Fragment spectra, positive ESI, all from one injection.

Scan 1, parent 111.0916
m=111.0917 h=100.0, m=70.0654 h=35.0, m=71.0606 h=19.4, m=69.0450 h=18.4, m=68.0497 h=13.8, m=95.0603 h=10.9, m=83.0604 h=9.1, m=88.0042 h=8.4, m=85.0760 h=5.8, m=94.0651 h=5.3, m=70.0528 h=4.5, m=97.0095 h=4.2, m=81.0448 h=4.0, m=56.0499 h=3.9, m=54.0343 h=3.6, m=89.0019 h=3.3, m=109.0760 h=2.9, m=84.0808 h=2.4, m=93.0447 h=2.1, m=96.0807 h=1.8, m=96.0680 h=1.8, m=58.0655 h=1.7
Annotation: Ion formula C6H11N2+; adduct and structure open. Observed at 7.9 min.
Peak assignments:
  111.0917: C6H11N2+ (precursor)
  95.0603: C5H7N2+ (CH4 lost)
  94.0651: C6H8N+ (NH3 lost)
  85.0760: C4H9N2+ (C2H2 lost)
  84.0808: C5H10N+ (HCN lost)
  83.0604: C4H7N2+ (C2H4 lost)
  81.0448: C4H5N2+ (C2H6 lost)
  71.0606: C3H7N2+ (C3H4 lost)
  70.0654: C4H8N+ (C2H3N lost)
  69.0450: C3H5N2+ (C3H6 lost)
  68.0497: C4H6N+ (C2H5N lost)
  58.0655: C3H8N+ (C3H3N lost)
  56.0499: C3H6N+ (C3H5N lost)
  54.0343: C3H4N+ (C3H7N lost)

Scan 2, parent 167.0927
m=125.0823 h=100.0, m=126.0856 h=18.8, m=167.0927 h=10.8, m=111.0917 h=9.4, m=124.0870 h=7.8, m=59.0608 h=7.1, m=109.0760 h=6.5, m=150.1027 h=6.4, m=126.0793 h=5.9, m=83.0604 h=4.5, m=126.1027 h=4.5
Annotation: Likely formula C7H10N4O ([M+H]+, ion C7H11N4O+). Likely class: Organonitrogen compounds. Observed at 7.9 min.
Peak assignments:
  167.0927: C7H11N4O+ (precursor)
  125.0823: C5H9N4+ (C2H2O lost)
  124.0870: C6H10N3+ (HNCO lost)
  111.0917: C6H11N2+ (CN2O lost)
  109.0760: C6H9N2+ (CH2N2O lost)
  83.0604: C4H7N2+ (C3H4N2O lost)
  59.0608: C2H7N2+
Ranked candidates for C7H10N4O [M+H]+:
  CC(=O)Nc1nc(C)nc(C)n1 (in silico) (6%)
  CC(=O)Nc1nnc(C)c(C)n1 (in silico) (5%)
  N-[6-(methylamino)pyrimidin-4-yl]acetamide, CNc1cc(NC(C)=O)ncn1 (4%)
  not listed (85%)

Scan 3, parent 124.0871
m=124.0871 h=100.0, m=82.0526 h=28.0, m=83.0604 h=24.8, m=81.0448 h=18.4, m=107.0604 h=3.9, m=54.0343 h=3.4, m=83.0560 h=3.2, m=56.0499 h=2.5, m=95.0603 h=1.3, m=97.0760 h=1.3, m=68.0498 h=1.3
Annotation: Ion formula C6H10N3+; adduct and structure open. Observed at 7.9 min.
Peak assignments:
  124.0871: C6H10N3+ (precursor)
  107.0604: C6H7N2+ (NH3 lost)
  97.0760: C5H9N2+ (HCN lost)
  95.0603: C5H7N2+ (CH3N lost)
  83.0604: C4H7N2+ (C2H3N lost)
  81.0448: C4H5N2+ (C2H5N lost)
  68.0498: C4H6N+ (C2H4N2 lost)
  56.0499: C3H6N+ (C3H4N2 lost)
  54.0343: C3H4N+ (C3H6N2 lost)

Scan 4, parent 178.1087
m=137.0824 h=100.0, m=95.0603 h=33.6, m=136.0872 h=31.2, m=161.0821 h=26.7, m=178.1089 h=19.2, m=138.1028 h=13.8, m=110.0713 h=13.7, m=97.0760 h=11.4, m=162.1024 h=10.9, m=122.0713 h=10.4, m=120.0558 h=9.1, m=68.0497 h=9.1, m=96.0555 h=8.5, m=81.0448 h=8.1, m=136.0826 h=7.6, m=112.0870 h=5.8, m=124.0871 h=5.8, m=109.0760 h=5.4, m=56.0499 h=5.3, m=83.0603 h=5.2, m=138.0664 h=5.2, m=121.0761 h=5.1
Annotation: Ion formula C8H12N5+; adduct and structure open. Observed at 8.0 min.
Peak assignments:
  178.1089: C8H12N5+ (precursor)
  161.0821: C8H9N4+ (NH3 lost)
  138.1028: C7H12N3+ (CN2 lost)
  137.0824: C6H9N4+ (C2H3N lost)
  136.0872: C7H10N3+ (CH2N2 lost)
  124.0871: C6H10N3+ (C2H2N2 lost)
  122.0713: C6H8N3+ (C2H4N2 lost)
  121.0761: C7H9N2+ (CH3N3 lost)
  120.0558: C6H6N3+ (C2H6N2 lost)
  112.0870: C5H10N3+ (C3H2N2 lost)
  110.0713: C5H8N3+ (C3H4N2 lost)
  109.0760: C6H9N2+ (C2H3N3 lost)
  97.0760: C5H9N2+ (C3H3N3 lost)
  96.0555: C4H6N3+ (C4H6N2 lost)
  95.0603: C5H7N2+ (C3H5N3 lost)
  83.0603: C4H7N2+ (C4H5N3 lost)
  81.0448: C4H5N2+ (C4H7N3 lost)
  68.0497: C4H6N+
  56.0499: C3H6N+

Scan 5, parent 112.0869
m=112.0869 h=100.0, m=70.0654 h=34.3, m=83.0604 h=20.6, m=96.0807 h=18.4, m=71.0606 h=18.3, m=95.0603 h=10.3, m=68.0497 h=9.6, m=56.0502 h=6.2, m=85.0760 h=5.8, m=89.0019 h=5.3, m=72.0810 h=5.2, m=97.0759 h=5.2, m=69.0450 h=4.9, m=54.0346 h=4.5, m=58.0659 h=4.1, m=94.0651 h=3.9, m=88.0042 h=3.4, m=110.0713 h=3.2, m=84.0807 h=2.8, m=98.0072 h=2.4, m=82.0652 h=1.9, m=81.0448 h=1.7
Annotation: Ion formula C5H10N3+; adduct and structure open. Observed at 8.1 min.
Peak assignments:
  112.0869: C5H10N3+ (precursor)
  95.0603: C5H7N2+ (NH3 lost)
  85.0760: C4H9N2+ (HCN lost)
  83.0604: C4H7N2+ (CH3N lost)
  81.0448: C4H5N2+ (CH5N lost)
  72.0810: C4H10N+ (CN2 lost)
  71.0606: C3H7N2+ (C2H3N lost)
  70.0654: C4H8N+ (CH2N2 lost)
  69.0450: C3H5N2+ (C2H5N lost)
  68.0497: C4H6N+ (CH4N2 lost)
  58.0659: C3H8N+ (C2H2N2 lost)
  56.0502: C3H6N+ (C2H4N2 lost)
  54.0346: C3H4N+ (C2H6N2 lost)

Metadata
Source: Homo sapiens
MS platform: Q Exactive
Sample metadata: clinical group: schizophrenia; material: stool; method: positive mode, Q Exactive
Study: Schizophrenia and aging study
Accession: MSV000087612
